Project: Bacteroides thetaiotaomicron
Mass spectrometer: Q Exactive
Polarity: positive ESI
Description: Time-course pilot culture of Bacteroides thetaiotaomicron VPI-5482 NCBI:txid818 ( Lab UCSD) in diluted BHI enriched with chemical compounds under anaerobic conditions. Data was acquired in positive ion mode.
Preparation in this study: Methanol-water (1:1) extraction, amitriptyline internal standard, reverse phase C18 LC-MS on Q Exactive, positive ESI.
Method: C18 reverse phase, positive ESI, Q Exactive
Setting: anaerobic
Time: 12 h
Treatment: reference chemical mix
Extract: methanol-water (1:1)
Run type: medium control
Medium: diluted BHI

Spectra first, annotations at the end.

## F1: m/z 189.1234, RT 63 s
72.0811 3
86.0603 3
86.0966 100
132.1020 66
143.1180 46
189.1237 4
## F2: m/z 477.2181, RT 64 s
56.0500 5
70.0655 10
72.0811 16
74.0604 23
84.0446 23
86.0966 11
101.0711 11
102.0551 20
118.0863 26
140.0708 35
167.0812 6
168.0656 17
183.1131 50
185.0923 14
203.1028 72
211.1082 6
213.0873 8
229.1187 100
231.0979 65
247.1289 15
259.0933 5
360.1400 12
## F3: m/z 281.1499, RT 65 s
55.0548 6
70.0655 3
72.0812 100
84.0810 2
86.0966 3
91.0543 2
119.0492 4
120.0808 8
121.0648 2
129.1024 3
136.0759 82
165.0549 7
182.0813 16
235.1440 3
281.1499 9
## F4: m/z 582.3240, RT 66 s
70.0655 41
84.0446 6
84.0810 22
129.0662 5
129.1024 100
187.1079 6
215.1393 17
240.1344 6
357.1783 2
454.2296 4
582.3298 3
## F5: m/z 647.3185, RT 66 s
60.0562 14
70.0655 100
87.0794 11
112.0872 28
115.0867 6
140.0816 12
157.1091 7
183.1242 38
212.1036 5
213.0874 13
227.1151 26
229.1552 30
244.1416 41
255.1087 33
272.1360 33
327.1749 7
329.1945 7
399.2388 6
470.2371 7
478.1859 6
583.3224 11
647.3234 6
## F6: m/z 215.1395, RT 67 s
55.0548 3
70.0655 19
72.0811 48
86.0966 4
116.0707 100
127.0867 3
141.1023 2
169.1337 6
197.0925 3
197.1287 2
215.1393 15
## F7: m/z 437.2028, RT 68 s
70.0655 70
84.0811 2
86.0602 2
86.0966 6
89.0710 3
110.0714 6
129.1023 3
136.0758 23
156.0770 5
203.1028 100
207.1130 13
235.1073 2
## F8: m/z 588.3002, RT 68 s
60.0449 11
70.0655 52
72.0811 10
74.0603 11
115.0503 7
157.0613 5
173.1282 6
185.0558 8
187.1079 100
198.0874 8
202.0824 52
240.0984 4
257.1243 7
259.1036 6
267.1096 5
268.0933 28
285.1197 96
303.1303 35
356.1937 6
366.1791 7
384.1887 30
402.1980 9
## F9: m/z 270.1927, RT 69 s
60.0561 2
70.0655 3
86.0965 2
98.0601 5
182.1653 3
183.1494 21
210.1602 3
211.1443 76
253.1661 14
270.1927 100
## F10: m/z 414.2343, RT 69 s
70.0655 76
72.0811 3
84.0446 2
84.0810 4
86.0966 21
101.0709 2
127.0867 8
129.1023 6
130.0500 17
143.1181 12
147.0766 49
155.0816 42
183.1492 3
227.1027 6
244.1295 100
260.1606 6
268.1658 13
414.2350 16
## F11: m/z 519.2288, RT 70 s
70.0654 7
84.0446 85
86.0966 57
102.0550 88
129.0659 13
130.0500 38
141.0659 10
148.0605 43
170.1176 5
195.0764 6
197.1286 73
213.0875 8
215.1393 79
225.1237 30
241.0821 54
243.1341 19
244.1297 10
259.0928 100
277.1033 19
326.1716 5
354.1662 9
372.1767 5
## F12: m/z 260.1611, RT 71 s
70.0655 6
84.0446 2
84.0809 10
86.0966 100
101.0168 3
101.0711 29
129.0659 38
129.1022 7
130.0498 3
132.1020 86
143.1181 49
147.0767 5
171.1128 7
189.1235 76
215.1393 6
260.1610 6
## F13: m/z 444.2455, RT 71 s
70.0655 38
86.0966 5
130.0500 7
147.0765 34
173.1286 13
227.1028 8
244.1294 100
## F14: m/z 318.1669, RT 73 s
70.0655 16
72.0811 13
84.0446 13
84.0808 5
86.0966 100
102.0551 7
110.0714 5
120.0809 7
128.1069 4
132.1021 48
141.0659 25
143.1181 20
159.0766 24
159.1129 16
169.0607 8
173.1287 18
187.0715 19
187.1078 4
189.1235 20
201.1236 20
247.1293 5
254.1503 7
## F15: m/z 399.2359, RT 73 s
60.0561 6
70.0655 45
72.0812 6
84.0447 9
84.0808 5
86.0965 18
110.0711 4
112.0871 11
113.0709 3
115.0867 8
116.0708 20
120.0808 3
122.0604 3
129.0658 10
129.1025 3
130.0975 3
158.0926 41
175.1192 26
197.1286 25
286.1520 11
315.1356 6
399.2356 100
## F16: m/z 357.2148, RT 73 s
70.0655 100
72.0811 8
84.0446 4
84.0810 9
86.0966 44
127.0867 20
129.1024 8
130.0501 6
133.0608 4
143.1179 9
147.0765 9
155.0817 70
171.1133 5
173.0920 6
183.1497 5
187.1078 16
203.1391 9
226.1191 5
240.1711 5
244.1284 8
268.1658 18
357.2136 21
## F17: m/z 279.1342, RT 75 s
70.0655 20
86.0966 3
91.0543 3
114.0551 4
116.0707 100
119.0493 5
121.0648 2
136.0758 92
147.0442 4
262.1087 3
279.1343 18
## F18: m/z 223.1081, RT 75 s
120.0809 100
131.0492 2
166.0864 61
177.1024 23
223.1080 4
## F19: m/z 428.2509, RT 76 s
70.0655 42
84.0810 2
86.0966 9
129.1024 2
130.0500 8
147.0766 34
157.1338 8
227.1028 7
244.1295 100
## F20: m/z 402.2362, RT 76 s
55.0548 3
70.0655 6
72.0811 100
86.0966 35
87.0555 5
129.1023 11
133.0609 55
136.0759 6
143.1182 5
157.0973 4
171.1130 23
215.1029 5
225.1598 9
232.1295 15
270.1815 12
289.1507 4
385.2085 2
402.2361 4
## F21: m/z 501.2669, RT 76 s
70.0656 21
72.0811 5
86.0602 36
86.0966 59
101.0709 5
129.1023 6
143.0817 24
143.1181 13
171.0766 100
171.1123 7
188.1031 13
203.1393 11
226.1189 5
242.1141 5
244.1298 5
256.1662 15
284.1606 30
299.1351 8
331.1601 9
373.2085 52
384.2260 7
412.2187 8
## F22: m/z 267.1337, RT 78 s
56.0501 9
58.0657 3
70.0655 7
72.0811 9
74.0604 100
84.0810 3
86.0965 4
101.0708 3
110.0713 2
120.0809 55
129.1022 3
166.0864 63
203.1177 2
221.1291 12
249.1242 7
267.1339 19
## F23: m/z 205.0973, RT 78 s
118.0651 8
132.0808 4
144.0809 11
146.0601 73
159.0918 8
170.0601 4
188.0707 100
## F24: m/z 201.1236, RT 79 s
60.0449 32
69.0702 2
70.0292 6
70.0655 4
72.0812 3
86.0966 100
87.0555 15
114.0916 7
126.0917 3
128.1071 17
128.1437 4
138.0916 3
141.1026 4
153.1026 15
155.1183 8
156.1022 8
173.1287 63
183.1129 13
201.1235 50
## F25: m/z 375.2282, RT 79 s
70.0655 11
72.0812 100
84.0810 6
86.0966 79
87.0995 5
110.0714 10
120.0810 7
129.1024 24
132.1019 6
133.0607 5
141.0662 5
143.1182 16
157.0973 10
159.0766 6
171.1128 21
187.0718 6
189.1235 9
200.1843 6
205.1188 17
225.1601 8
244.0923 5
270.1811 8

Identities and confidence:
F1 (189.1234): Ion formula C8H17N2O3+; adduct and structure open. Likely class: Carboxylic acids and derivatives.
Assigned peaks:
- 189.1237: C8H17N2O3+ precursor
- 143.1180: C7H15N2O+ (CH2O2 lost)
- 132.1020: C6H14NO2+ (C2H3NO lost)
- 86.0966: C5H12N+ (C3H5NO3 lost)
F2 (477.2181): Ion C19H33N4O10+, likely [M+H]+ of C19H32N4O10; structure open.
Assigned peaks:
- 360.1400: C14H22N3O8+ (C5H11NO2 lost)
- 259.0933: C10H15N2O6+
- 247.1289: C10H19N2O5+
- 231.0979: C9H15N2O5+
- 229.1187: C10H17N2O4+
- 213.0873: C9H13N2O4+
- 211.1082: C10H15N2O3+
- 203.1028: C8H15N2O4+
- 185.0923: C8H13N2O3+
- 183.1131: C9H15N2O2+
- 168.0656: C8H10NO3+
- 167.0812: C8H11N2O2+
- 140.0708: C7H10NO2+
- 118.0863: C5H12NO2+
- 102.0551: C4H8NO2+
- 101.0711: C4H9N2O+
- 86.0966: C5H12N+
- 84.0446: C4H6NO+
- 74.0604: C3H8NO+
- 72.0811: C4H10N+
- 70.0655: C4H8N+
- 56.0500: C3H6N+
Candidates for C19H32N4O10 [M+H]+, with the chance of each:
- CC(C)C(NC(=O)C(CCC(=O)O)NC(=O)C(CCC(=O)O)NC(=O)C(N)C(C)O)C(=O)O (in silico): 0.16
- other: 0.84
F3 (281.1499): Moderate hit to Val-Tyr, C(=O)(O)C(Cc1ccc(O)cc1)NC(=O)C(N)C(C)C; C14H20N2O4 as [M+H]+. The formula is firmer than the structure. The spectrum does not separate it from Tyrosyl-Valine (CC(C)C(NC(=O)C(N)Cc1ccc(O)cc1)C(=O)O). (Carboxylic acids and derivatives).
Assigned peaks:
- 281.1499: C14H21N2O4+ precursor
- 235.1440: C13H19N2O2+ (CH2O2 lost)
- 182.0813: C9H12NO3+ (C5H9NO lost)
- 165.0549: C9H9O3+ (C5H12N2O lost)
- 136.0759: C8H10NO+ (C6H11NO3 lost)
- 119.0492: C8H7O+ (C6H14N2O3 lost)
- 91.0543: C7H7+ (C7H14N2O4 lost)
- 72.0812: C4H10N+
- 55.0548: C4H7+
F4 (582.3240): Ion C26H44N7O8+, likely [M+H]+ of C26H43N7O8; structure open. Likely class: Polypeptides.
Assigned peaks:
- 582.3298: C26H44N7O8+ precursor
- 240.1344: C11H18N3O3+
- 215.1393: C10H19N2O3+
- 187.1079: C8H15N2O3+
- 129.1024: C6H13N2O+
- 129.0662: C5H9N2O2+
- 84.0810: C5H10N+
- 84.0446: C4H6NO+
- 70.0655: C4H8N+
Candidates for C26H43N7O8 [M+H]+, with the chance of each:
- CC(C)C(NC(=O)C1CCCN1C(=O)C(CCCCN)NC(=O)C(CCC(N)=O)NC(=O)C1CCC(=O)N1)C(=O)O (in silico): 0.21
- other: 0.79
F5 (647.3185): Ion formula C26H47N8O9S+; adduct and structure open.
Assigned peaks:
- 647.3234: C26H47N8O9S+ precursor
- 478.1859: C19H32N3O9S+ (C7H15N5 lost)
- 272.1360: C10H18N5O4+
- 244.1416: C9H18N5O3+
- 229.1552: C11H21N2O3+
- 212.1036: C9H14N3O3+
- 183.1242: C8H15N4O+
- 157.1091: C6H13N4O+
- 140.0816: C6H10N3O+
- 115.0867: C5H11N2O+
- 112.0872: C5H10N3+
- 70.0655: C4H8N+
F6 (215.1395): Putatively Valylproline (C10H18N2O3, [M+H]+): CC(C)C(N)C(=O)N1CCCC1C(=O)O May be an in-source fragment of F4.
Assigned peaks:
- 215.1393: C10H19N2O3+ precursor
- 127.0867: C6H11N2O+ (C4H8O2 lost)
- 116.0707: C5H10NO2+ (piece *N1CCCC1C(=O)O)
- 86.0966: C5H12N+ (C5H7NO3 lost)
- 72.0811: C4H10N+ valine immonium
- 70.0655: C4H8N+ pyrrolinium (proline/pyrrolidine immonium)
- 55.0548: C4H7+ (C6H12N2O3 lost)
F7 (437.2028): Ion C20H29N4O7+, likely [M+H]+ of C20H28N4O7; structure open. Likely class: Polypeptides.
Assigned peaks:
- 207.1130: C11H15N2O2+
- 203.1028: C8H15N2O4+
- 156.0770: C6H10N3O2+
- 136.0758: C8H10NO+
- 110.0714: C5H8N3+
- 86.0966: C5H12N+
- 70.0655: C4H8N+
Candidates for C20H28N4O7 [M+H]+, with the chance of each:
- CC(NC(=O)C(N)Cc1ccc(O)cc1)C(=O)N1CCCC1C(=O)NC(CO)C(=O)O (in silico): 0.10
- CC(N)C(=O)NC(Cc1ccc(O)cc1)C(=O)N1CCCC1C(=O)NC(CO)C(=O)O (in silico): 0.06
- other: 0.84
F8 (588.3002): Ion C24H42N7O10+, likely [M+H]+ of C24H41N7O10; structure open. Likely class: Carboxylic acids and derivatives.
Assigned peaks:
- 402.1980: C16H28N5O7+ (C8H14N2O3 lost)
- 384.1887: C16H26N5O6+
- 356.1937: C15H26N5O5+
- 303.1303: C11H19N4O6+
- 285.1197: C11H17N4O5+
- 267.1096: C11H15N4O4+
- 240.0984: C10H14N3O4+
- 202.0824: C7H12N3O4+
- 198.0874: C8H12N3O3+
- 187.1079: C8H15N2O3+
- 185.0558: C7H9N2O4+
- 173.1282: C8H17N2O2+
- 157.0613: C6H9N2O3+
- 115.0503: C4H7N2O2+
- 74.0603: C3H8NO+
- 72.0811: C4H10N+
- 70.0655: C4H8N+
- 60.0449: C2H6NO+
F9 (270.1927): Ion C12H24N5O2+, likely [M+H]+ of C12H23N5O2; structure open. Likely class: Carboxylic acids and derivatives.
Assigned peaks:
- 270.1927: C12H24N5O2+ precursor
- 253.1661: C12H21N4O2+ (NH3 lost)
- 211.1443: C11H19N2O2+ (CH5N3 lost)
- 183.1494: C10H19N2O+ (C2H5N3O lost)
- 98.0601: C5H8NO+ (C7H16N4O lost)
- 70.0655: C4H8N+
Candidates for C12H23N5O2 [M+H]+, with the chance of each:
- cyclo(L-Leu-Arg), CC(C)CC1NC(=O)C(CCCNC(=N)N)NC1=O: 0.44
- CCC(C)C1NC(=O)C(CCCNC(=N)N)NC1=O (in silico): 0.07
- other: 0.49
F10 (414.2343): Ion C18H32N5O6+, likely [M+H]+ of C18H31N5O6; structure open.
Assigned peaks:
- 414.2350: C18H32N5O6+ precursor
- 268.1658: C13H22N3O3+ (C5H10N2O3 lost)
- 260.1606: C11H22N3O4+ (C7H10N2O2 lost)
- 244.1295: C10H18N3O4+ (C8H14N2O2 lost)
- 227.1027: C10H15N2O4+ (C8H17N3O2 lost)
- 155.0816: C7H11N2O2+
- 147.0766: C5H11N2O3+
- 143.1181: C7H15N2O+
- 130.0500: C5H8NO3+
- 129.1023: C6H13N2O+
- 127.0867: C6H11N2O+
- 86.0966: C5H12N+
- 84.0810: C5H10N+
- 70.0655: C4H8N+
F11 (519.2288): Ion C21H35N4O11+, likely [M+H]+ of C21H34N4O11; structure open. Likely class: Polypeptides.
Assigned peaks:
- 372.1767: C16H26N3O7+ (C5H9NO4 lost)
- 354.1662: C16H24N3O6+ (C5H11NO5 lost)
- 326.1716: C15H24N3O5+ (C6H11NO6 lost)
- 277.1033: C10H17N2O7+
- 259.0928: C10H15N2O6+
- 244.1297: C10H18N3O4+
- 243.1341: C11H19N2O4+
- 241.0821: C10H13N2O5+
- 225.1237: C11H17N2O3+
- 215.1393: C10H19N2O3+
- 213.0875: C9H13N2O4+
- 197.1286: C10H17N2O2+
- 195.0764: C9H11N2O3+
- 170.1176: C9H16NO2+
- 148.0605: C5H10NO4+
- 141.0659: C6H9N2O2+
- 130.0500: C5H8NO3+
- 129.0659: C5H9N2O2+
- 102.0550: C4H8NO2+
- 86.0966: C5H12N+
- 84.0446: C4H6NO+
- 70.0654: C4H8N+
Candidates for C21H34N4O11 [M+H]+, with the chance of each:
- CC(C)CC(NC(=O)C(N)CCC(=O)O)C(=O)NC(CCC(=O)O)C(=O)NC(CCC(=O)O)C(=O)O (in silico): 0.15
- other: 0.85
F12 (260.1611): Level 3: related to the [M+H]+ ion of Gly-Ile, CCC(C)C(NC(=O)CN)C(=O)O, with +C3H5NO (+71.0371 Da). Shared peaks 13, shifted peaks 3. So [M+H]+ of C11H21N3O4. The link is tentative.
Assigned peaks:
- 260.1610: C11H22N3O4+ precursor
- 215.1393: C10H19N2O3+ (CH3NO lost)
- 189.1235: C8H17N2O3+ (C3H5NO lost)
- 171.1128: C8H15N2O2+ (C3H7NO2 lost)
- 143.1181: C7H15N2O+ (C4H7NO3 lost)
- 132.1020: C6H14NO2+ (C5H8N2O2 lost)
- 130.0498: C5H8NO3+ (C6H14N2O lost)
- 129.1022: C6H13N2O+ (C5H9NO3 lost)
- 86.0966: C5H12N+ (C6H10N2O4 lost)
- 84.0809: C5H10N+ (C6H12N2O4 lost)
- 84.0446: C4H6NO+ (C7H16N2O3 lost)
- 70.0655: C4H8N+ (C7H14N2O4 lost)
F13 (444.2455): Ion C19H34N5O7+, likely [M+H]+ of C19H33N5O7; structure open.
Assigned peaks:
- 244.1294: C10H18N3O4+
- 227.1028: C10H15N2O4+
- 173.1286: C8H17N2O2+
- 147.0765: C5H11N2O3+
- 130.0500: C5H8NO3+
- 86.0966: C5H12N+
- 70.0655: C4H8N+
F14 (318.1669): Ion C13H24N3O6+, likely [M+H]+ of C13H23N3O6; structure open.
Assigned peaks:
- 254.1503: C12H20N3O3+ (CH2O2 + H2O lost)
- 247.1293: C10H19N2O5+ (C3H5NO lost)
- 201.1236: C9H17N2O3+ (C4H7NO3 lost)
- 189.1235: C8H17N2O3+ (C5H7NO3 lost)
- 187.0715: C7H11N2O4+ (C6H13NO2 lost)
- 173.1287: C8H17N2O2+ (C5H7NO4 lost)
- 169.0607: C7H9N2O3+ (C6H15NO3 lost)
- 159.1129: C7H15N2O2+ (C6H9NO4 lost)
- 159.0766: C6H11N2O3+ (C7H13NO3 lost)
- 143.1181: C7H15N2O+ (C6H9NO5 lost)
- 141.0659: C6H9N2O2+ (C7H15NO4 lost)
- 132.1021: C6H14NO2+ (C7H10N2O4 lost)
- 120.0809: C8H10N+ (C5H14N2O6 lost)
- 110.0714: C5H8N3+
- 102.0551: C4H8NO2+
- 86.0966: C5H12N+
- 84.0808: C5H10N+
- 84.0446: C4H6NO+
- 72.0811: C4H10N+
- 70.0655: C4H8N+
Candidates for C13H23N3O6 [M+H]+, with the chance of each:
- Glu-Gly-Ile, CCC(C)C(NC(=O)CNC(=O)C(N)CCC(=O)O)C(=O)O: 0.09
- Glu-Gly-Leu, CC(C)CC(NC(=O)CNC(=O)C(N)CCC(=O)O)C(=O)O: 0.04
- Gly-Glu-Ile, CCC(C)C(NC(=O)C(CCC(=O)O)NC(=O)CN)C(=O)O: 0.04
- Gly-Glu-Leu, CC(C)CC(NC(=O)C(CCC(=O)O)NC(=O)CN)C(=O)O: 0.03
- other: 0.80
F15 (399.2359): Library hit: Pyroglutamylisoleucylarginine; C17H30N6O5; [M+H]+; CCC(C)C(NC(=O)C1CCC(=O)N1)C(=O)NC(CCCN=C(N)N)C(=O)O. Stereochemistry is not determined. Belongs to Organic Polymers / Polypeptides.
Assigned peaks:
- 399.2356: C17H31N6O5+ precursor
- 197.1286: C10H17N2O2+
- 175.1192: C6H15N4O2+
- 158.0926: C6H12N3O2+
- 130.0975: C5H12N3O+
- 129.0658: C5H9N2O2+
- 116.0708: C5H10NO2+
- 115.0867: C5H11N2O+
- 113.0709: C5H9N2O+
- 112.0871: C5H10N3+
- 110.0711: C5H8N3+
- 86.0965: C5H12N+
- 84.0808: C5H10N+
- 84.0447: C4H6NO+
- 72.0812: C4H10N+
- 70.0655: C4H8N+
F16 (357.2148): Ion C16H29N4O5+, likely [M+H]+ of C16H28N4O5; structure open. Likely class: Polypeptides.
Assigned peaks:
- 357.2136: C16H29N4O5+ precursor
- 268.1658: C13H22N3O3+ (C3H7NO2 lost)
- 240.1711: C12H22N3O2+ (C4H7NO3 lost)
- 226.1191: C10H16N3O3+ (C6H13NO2 lost)
- 203.1391: C9H19N2O3+ (C7H10N2O2 lost)
- 187.1078: C8H15N2O3+ (C8H14N2O2 lost)
- 183.1497: C10H19N2O+ (C6H10N2O4 lost)
- 173.0920: C7H13N2O3+ (C9H16N2O2 lost)
- 171.1133: C8H15N2O2+ (C8H14N2O3 lost)
- 155.0817: C7H11N2O2+
- 147.0765: C5H11N2O3+
- 143.1179: C7H15N2O+
- 133.0608: C4H9N2O3+
- 130.0501: C5H8NO3+
- 129.1024: C6H13N2O+
- 127.0867: C6H11N2O+
- 86.0966: C5H12N+
- 84.0810: C5H10N+
- 84.0446: C4H6NO+
- 72.0811: C4H10N+
- 70.0655: C4H8N+
Candidates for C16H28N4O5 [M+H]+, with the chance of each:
- CCC(C)C(NC(=O)CNC(=O)C1CCCN1)C(=O)NC(C)C(=O)O (in silico): 0.08
- CC(C)CC(NC(=O)CNC(=O)C1CCCN1)C(=O)NC(C)C(=O)O (in silico): 0.03
- other: 0.89
F17 (279.1342): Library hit: tyrosyl-proline; C14H18N2O4; [M+H]+; NC(Cc1ccc(O)cc1)C(=O)N1CCCC1C(=O)O.
Assigned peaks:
- 279.1343: C14H19N2O4+ precursor
- 262.1087: C14H16NO4+ (NH3 lost)
- 147.0442: C9H7O2+ (C5H12N2O2 lost)
- 136.0758: C8H10NO+ tyrosine immonium
- 121.0648: C8H9O+ (C6H10N2O3 lost)
- 119.0493: C8H7O+ (C6H12N2O3 lost)
- 116.0707: C5H10NO2+ (piece *N1CCCC1C(=O)O)
- 114.0551: C5H8NO2+ (piece *N1CCCC1C(=O)O)
- 91.0543: C7H7+ benzyl/tropylium
- 70.0655: C4H8N+ pyrrolinium (proline/pyrrolidine immonium)
F18 (223.1081): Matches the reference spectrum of Glycyl-L-phenylalanine. Formula C11H14N2O3, ion [M+H]+, structure NCC(=O)NC(Cc1ccccc1)C(=O)O. (Organic acids and derivatives > Carboxylic acids and derivatives).
Assigned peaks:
- 223.1080: C11H15N2O3+ precursor
- 177.1024: C10H13N2O+ (CH2O2 lost)
- 166.0864: C9H12NO2+ (piece *NC(Cc1ccccc1)C(=O)O)
- 131.0492: C9H7O+ (C2H8N2O2 lost)
- 120.0809: C8H10N+ phenylalanine immonium
F19 (428.2509): Ion C19H34N5O6+, likely [M+H]+ of C19H33N5O6; structure open.
Assigned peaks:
- 244.1295: C10H18N3O4+ (C9H16N2O2 lost)
- 227.1028: C10H15N2O4+
- 157.1338: C8H17N2O+
- 147.0766: C5H11N2O3+
- 130.0500: C5H8NO3+
- 86.0966: C5H12N+
- 70.0655: C4H8N+
Candidates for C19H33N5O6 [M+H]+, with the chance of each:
- CCC(C)C(NC(=O)C(C)N)C(=O)N1CCCC1C(=O)NC(CCC(N)=O)C(=O)O (in silico): 0.10
- CC(C)CC(NC(=O)C(C)N)C(=O)N1CCCC1C(=O)NC(CCC(N)=O)C(=O)O (in silico): 0.07
- other: 0.83
F20 (402.2362): Ion C17H32N5O6+, likely [M+H]+ of C17H31N5O6; structure open. Likely class: Polypeptides.
Assigned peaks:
- 402.2361: C17H32N5O6+ precursor
- 289.1507: C11H21N4O5+ (C6H11NO lost)
- 270.1815: C13H24N3O3+ (C4H8N2O3 lost)
- 232.1295: C9H18N3O4+ (C8H14N2O2 lost)
- 225.1598: C12H21N2O2+ (C5H11N3O4 lost)
- 215.1029: C9H15N2O4+ (C8H17N3O2 lost)
- 171.1130: C8H15N2O2+
- 143.1182: C7H15N2O+
- 136.0759: C8H10NO+
- 133.0609: C4H9N2O3+
- 129.1023: C6H13N2O+
- 87.0555: C3H7N2O+
- 86.0966: C5H12N+
- 72.0811: C4H10N+
- 70.0655: C4H8N+
Candidates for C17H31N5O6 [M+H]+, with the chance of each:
- CCC(C)C(N)C(=O)NCC(=O)NC(C(=O)NC(CC(N)=O)C(=O)O)C(C)C (in silico): 0.10
- CC(C)CC(N)C(=O)NCC(=O)NC(C(=O)NC(CC(N)=O)C(=O)O)C(C)C (in silico): 0.06
- other: 0.84
F21 (501.2669): Ion C21H37N6O8+, likely [M+H]+ of C21H36N6O8; structure open. Likely class: Carboxylic acids and derivatives.
Assigned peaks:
- 412.2187: C18H30N5O6+ (C3H7NO2 lost)
- 373.2085: C16H29N4O6+ (C5H8N2O2 lost)
- 299.1351: C12H19N4O5+
- 284.1606: C13H22N3O4+
- 256.1662: C12H22N3O3+
- 244.1298: C10H18N3O4+
- 242.1141: C10H16N3O4+
- 226.1189: C10H16N3O3+
- 203.1393: C9H19N2O3+
- 188.1031: C7H14N3O3+
- 171.1123: C8H15N2O2+
- 171.0766: C7H11N2O3+
- 143.1181: C7H15N2O+
- 143.0817: C6H11N2O2+
- 129.1023: C6H13N2O+
- 101.0709: C4H9N2O+
- 86.0966: C5H12N+
- 86.0602: C4H8NO+
- 72.0811: C4H10N+
- 70.0656: C4H8N+
Candidates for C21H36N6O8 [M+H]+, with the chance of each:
- CCC(C)C(NC(=O)CNC(=O)C1CC(O)CN1C(=O)C(C)NC(=O)CN)C(=O)NC(C)C(=O)O (in silico): 0.11
- other: 0.89
F22 (267.1337): [M+H]+, C13H18N2O4, CC(O)C(N)C(=O)NC(Cc1ccccc1)C(=O)O, H-Thr-Phe-OH [level 2]. Compound class: Organic acids and derivatives > Carboxylic acids and derivatives.
Assigned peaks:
- 267.1339: C13H19N2O4+ precursor
- 249.1242: C13H17N2O3+ (H2O lost)
- 221.1291: C12H17N2O2+ (CH2O2 lost)
- 203.1177: C12H15N2O+ (CH2O2 + H2O lost)
- 166.0864: C9H12NO2+ (piece *NC(Cc1ccccc1)C(=O)O)
- 120.0809: C8H10N+ phenylalanine immonium
- 101.0708: C4H9N2O+ (C9H10O3 lost)
- 86.0965: C5H12N+ (C8H7NO4 lost)
- 84.0810: C5H10N+ (C8H9NO4 lost)
- 74.0604: C3H8NO+ (C10H11NO3 lost)
- 72.0811: C4H10N+ (C9H9NO4 lost)
- 70.0655: C4H8N+ (C9H11NO4 lost)
- 58.0657: C3H8N+
- 56.0501: C3H6N+
F23 (205.0973): Tryptophan, C11H12N2O2, [M+H]+, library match (level 2). SMILES NC(Cc1c[nH]c2ccccc12)C(=O)O Could also be O=C(O)CNCc1c[nH]c2ccccc12. Belongs to Organoheterocyclic compounds / Indoles and derivatives.
Assigned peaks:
- 188.0707: C11H10NO2+ (NH3 lost)
- 170.0601: C11H8NO+ (H2O + NH3 lost)
- 159.0918: C10H11N2+ (CH2O2 lost)
- 146.0601: C9H8NO+ (C2H5NO lost)
- 144.0809: C10H10N+ (CH3NO2 lost)
- 132.0808: C9H10N+ (C2H3NO2 lost)
- 118.0651: C8H8N+ (C3H5NO2 lost)
F24 (201.1236): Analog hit: Ser-Ile | CCC(C)C(NC(=O)C(N)CO)C(=O)O | [M+H]+ | delta -18.0106 | -H2O. (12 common, 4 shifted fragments) Ion formula C9H17N2O3+. Treat the relationship as a lead only.
Assigned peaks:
- 201.1235: C9H17N2O3+ precursor
- 183.1129: C9H15N2O2+ (H2O lost)
- 173.1287: C8H17N2O2+ (CO lost)
- 155.1183: C8H15N2O+ (CH2O2 lost)
- 128.1071: C7H14NO+ (C2H3NO2 lost)
- 126.0917: C7H12NO+ (C2H5NO2 lost)
- 114.0916: C6H12NO+ (C3H5NO2 lost)
- 87.0555: C3H7N2O+ (C6H10O2 lost)
- 86.0966: C5H12N+ (C4H5NO3 lost)
- 72.0812: C4H10N+ (C5H7NO3 lost)
- 70.0655: C4H8N+ (C5H9NO3 lost)
- 70.0292: C3H4NO+ (C6H13NO2 lost)
- 69.0702: C5H9+ (C4H8N2O3 lost)
- 60.0449: C2H6NO+ (C7H11NO2 lost)
F25 (375.2282): Best formula C21H30N2O4 as [M+H]+; not identified further.
Assigned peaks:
- 225.1601: C12H21N2O2+ (C9H10O2 lost)
- 205.1188: C8H17N2O4+ (C13H14 lost)
- 189.1235: C8H17N2O3+ (C13H14O lost)
- 187.0718: C7H11N2O4+ (C14H20 lost)
- 171.1128: C8H15N2O2+
- 159.0766: C6H11N2O3+
- 157.0973: C7H13N2O2+
- 143.1182: C7H15N2O+
- 141.0662: C6H9N2O2+
- 133.0607: C4H9N2O3+
- 132.1019: C6H14NO2+
- 129.1024: C6H13N2O+
- 120.0810: C8H10N+
- 86.0966: C5H12N+
- 84.0810: C5H10N+
- 72.0812: C4H10N+
- 70.0655: C4H8N+
